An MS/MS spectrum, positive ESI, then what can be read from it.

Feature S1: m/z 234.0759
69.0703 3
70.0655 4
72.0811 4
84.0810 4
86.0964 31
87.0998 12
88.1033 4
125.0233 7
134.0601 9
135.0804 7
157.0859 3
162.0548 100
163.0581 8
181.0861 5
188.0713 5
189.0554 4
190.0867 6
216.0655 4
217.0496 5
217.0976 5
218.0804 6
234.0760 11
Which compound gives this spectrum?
The ion is C12H12NO4+. Estimated probability 0.98. Retention time: 148 s.
Annotated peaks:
70.0655: C4H8N+
125.0233: C6H5O3+
134.0601: C8H8NO+
135.0804: C9H11O+ (loss of C3HNO3)
162.0548: C9H8NO2+ (loss of C3H4O2)
188.0713: C11H10NO2+ (loss of CH2O2)
190.0867: C11H12NO2+ (loss of CO2)
216.0655: C12H10NO3+ (loss of H2O)
217.0496: C12H9O4+ (loss of NH3)
234.0760: C12H12NO4+ precursor

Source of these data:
Organism or sample type: Homo sapiens
Acquired on: Q Exactive
Study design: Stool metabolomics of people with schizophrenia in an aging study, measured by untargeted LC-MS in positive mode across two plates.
Sample: clinical group: schizophrenia; method: positive mode, Q Exactive; material: stool
Dataset: Schizophrenia and aging study
Tags: Metabolomics, Stool, LC/MS
MassIVE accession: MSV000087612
